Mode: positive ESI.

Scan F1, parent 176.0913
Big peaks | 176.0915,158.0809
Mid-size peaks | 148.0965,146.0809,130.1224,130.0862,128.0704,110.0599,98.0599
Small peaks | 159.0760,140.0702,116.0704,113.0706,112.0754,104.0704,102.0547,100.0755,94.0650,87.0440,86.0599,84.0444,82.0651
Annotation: Fragments: 158.0809 C7H12NO3+, 146.0809 C6H12NO3+, 128.0704 C6H10NO2+. Best ion formula, uncertain: C7H14NO4+. Estimated probability 0.88. RT 0.3 min.

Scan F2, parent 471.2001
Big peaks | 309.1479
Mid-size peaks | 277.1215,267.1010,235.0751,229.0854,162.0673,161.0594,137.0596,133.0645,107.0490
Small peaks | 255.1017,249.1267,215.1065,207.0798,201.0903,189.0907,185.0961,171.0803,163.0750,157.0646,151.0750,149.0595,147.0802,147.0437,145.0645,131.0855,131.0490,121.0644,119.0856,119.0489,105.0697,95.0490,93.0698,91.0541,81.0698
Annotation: Peaks explained: 309.1479 C20H21O3+, 235.0751 C16H11O2+, 161.0594 C10H9O2+, 137.0596 C8H9O2+, 133.0645 C9H9O+, 107.0490 C7H7O+. Best ion formula, uncertain: C26H31O8+. Estimated probability 0.75. RT 3.9 min.

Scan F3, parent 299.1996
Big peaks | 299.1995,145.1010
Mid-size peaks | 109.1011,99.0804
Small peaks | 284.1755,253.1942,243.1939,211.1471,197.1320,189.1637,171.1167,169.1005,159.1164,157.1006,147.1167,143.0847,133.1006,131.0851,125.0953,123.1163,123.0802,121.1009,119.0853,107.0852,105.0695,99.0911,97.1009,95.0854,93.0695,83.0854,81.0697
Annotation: Fragment formulas: 145.1010 C11H13+, 109.1011 C8H13+, 99.0804 C6H11O+, 95.0854 C7H11+. Composition C20H27O2+; not identified further. Estimated probability 1.00. RT 4.9 min.

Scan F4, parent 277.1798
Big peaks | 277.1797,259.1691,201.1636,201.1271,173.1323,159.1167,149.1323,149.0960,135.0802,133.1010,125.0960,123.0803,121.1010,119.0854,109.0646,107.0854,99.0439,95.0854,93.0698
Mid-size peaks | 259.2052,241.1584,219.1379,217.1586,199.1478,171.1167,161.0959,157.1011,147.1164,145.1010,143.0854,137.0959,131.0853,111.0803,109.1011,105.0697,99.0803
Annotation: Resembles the [M+H-2H2O]+ spectrum of Dihydroartemisinin (CC1CCC2C(C)C(O)OC3OC4(C)CCC1C32OO4, m/z 249.1485); the precursor differs by +C2H4. (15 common, 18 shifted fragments) That gives C17H25O3+. The scaffold is a hypothesis. RT 3.2 min.

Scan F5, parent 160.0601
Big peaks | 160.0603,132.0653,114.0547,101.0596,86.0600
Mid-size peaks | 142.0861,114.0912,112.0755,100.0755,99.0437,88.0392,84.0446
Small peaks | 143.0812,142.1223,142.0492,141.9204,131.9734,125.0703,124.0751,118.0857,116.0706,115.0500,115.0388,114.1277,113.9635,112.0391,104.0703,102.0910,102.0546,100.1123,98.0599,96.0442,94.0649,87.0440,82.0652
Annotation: Fragment formulas: 132.0653 C5H10NO3+, 114.0547 C5H8NO2+, 101.0596 C5H9O2+, 99.0437 C5H7O2+, 88.0392 C3H6NO2+, 86.0600 C4H8NO+. Composition C6H10NO4+; not identified further. Estimated probability 0.99. RT 0.4 min.

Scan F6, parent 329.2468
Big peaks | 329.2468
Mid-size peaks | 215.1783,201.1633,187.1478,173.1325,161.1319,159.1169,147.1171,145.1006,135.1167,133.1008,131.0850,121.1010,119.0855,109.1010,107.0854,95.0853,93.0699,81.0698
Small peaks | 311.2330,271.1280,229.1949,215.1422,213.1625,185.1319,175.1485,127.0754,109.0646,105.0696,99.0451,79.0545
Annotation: Assigned ions: 215.1783 C16H23+, 159.1169 C12H15+, 107.0854 C8H11+, 81.0698 C6H9+. Composition C22H33O2+; not identified further. Estimated probability 1.00. RT 6.0 min.

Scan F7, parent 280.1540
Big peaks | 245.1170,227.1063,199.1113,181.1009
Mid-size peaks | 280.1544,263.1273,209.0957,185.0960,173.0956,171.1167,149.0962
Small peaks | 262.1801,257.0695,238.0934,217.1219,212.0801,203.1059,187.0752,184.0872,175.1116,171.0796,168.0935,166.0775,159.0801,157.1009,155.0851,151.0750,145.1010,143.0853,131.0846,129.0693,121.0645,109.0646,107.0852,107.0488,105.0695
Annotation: Main product ions: 263.1273 C15H19O4+, 245.1170 C15H17O3+, 227.1063 C15H15O2+, 209.0957 C15H13O+, 199.1113 C14H15O+, 181.1009 C14H13+. Likely formula C15H18O4 ([M+NH4]+, ion C15H22NO4+). Estimated probability 0.99. RT 3.4 min.
Ranked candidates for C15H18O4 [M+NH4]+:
Helenalin, C=C1C(=O)OC2CC(C)C3C=CC(=O)C3(C)C(O)C12: 0.24
Parthenin, C=C1C(=O)OC2C1CCC(C)C1(O)C=CC(=O)C21C: 0.05
other: 0.71

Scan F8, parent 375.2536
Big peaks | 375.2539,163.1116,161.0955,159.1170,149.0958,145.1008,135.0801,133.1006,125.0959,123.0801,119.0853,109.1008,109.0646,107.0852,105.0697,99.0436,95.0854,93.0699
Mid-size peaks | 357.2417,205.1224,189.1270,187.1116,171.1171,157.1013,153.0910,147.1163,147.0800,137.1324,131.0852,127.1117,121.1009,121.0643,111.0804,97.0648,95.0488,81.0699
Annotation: Assigned ions: 109.0646 C7H9O+, 99.0436 C5H7O2+. Composition C23H35O4+; not identified further. Estimated probability 0.99. RT 3.7 min.

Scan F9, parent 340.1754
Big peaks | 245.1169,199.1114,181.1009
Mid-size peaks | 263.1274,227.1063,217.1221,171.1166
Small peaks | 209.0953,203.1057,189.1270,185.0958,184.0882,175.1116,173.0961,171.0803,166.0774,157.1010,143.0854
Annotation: Main product ions: 245.1169 C15H17O3+, 181.1009 C14H13+. Likely formula C17H22O6 ([M+NH4]+, ion C17H26NO6+). Class: Prenol lipids. Estimated probability 0.99. RT 3.8 min.

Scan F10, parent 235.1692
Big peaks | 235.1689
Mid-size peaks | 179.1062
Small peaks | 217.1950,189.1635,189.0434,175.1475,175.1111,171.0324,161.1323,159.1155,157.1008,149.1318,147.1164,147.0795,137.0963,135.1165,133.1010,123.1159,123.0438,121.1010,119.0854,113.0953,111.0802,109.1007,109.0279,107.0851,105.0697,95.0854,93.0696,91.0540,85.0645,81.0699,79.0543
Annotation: Assigned ions: 179.1062 C11H15O2+, 95.0854 C7H11+. Likely formula C15H22O2 ([M+H]+, ion C15H23O2+). Estimated probability 0.93. RT 5.9 min.
Ranked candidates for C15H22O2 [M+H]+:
3,5-Ditert-butyl-4-hydroxybenzaldehyde, CC(C)(C)c1cc(C=O)cc(C(C)(C)C)c1O: 0.21
3,5-Di-tert-butylsalicylaldehyde, CC(C)(C)c1cc(C=O)c(O)c(C(C)(C)C)c1: 0.13
3,5-Di-tert-butylbenzoic acid, CC(C)(C)c1cc(C(=O)O)cc(C(C)(C)C)c1: 0.04
other: 0.62

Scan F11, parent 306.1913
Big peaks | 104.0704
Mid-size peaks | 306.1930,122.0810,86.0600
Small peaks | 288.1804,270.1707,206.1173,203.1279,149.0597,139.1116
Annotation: Assigned ions: 104.0704 C4H10NO2+, 86.0600 C4H8NO+. Likely formula C14H27NO6 ([M+H]+, ion C14H28NO6+). Class: Fatty Acyls. Estimated probability 0.98. RT 2.8 min.
Ranked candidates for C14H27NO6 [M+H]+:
10-[bis(2-hydroxyethyl)amino]oxy-10-oxodecanoic acid, O=C(O)CCCCCCCCC(=O)ON(CCO)CCO: 0.13
O=C(O)CCCCCCCCC(=O)NC(CO)(CO)CO (in silico): 0.10
other: 0.77

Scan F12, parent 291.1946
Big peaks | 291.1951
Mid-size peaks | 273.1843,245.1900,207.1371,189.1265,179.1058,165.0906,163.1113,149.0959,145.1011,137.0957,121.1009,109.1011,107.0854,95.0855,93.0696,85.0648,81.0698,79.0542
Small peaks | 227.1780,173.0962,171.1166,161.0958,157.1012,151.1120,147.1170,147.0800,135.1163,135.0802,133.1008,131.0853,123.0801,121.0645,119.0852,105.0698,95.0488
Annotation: Assigned ions: 273.1843 C18H25O2+, 207.1371 C13H19O2+, 163.1113 C11H15O+, 137.0957 C9H13O+. Level 3: related to the [M+H-H2O]+ ion of FA 18:4+1O, CCC=CCC1C(=O)C=CC1CCCCCCCC(=O)O, with +O (+15.9949 Da). 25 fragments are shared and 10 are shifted. Ion formula C18H27O3+. The link is tentative. RT 5.3 min.

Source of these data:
Organism listed for the study: Homo sapiens
Instrument: Q Exactive
Study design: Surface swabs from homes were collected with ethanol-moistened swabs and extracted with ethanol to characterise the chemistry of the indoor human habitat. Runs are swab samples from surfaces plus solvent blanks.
Setting: house
Extract: ethanol
Material: surface swab
Dataset: Homechem LCMS data
Accession: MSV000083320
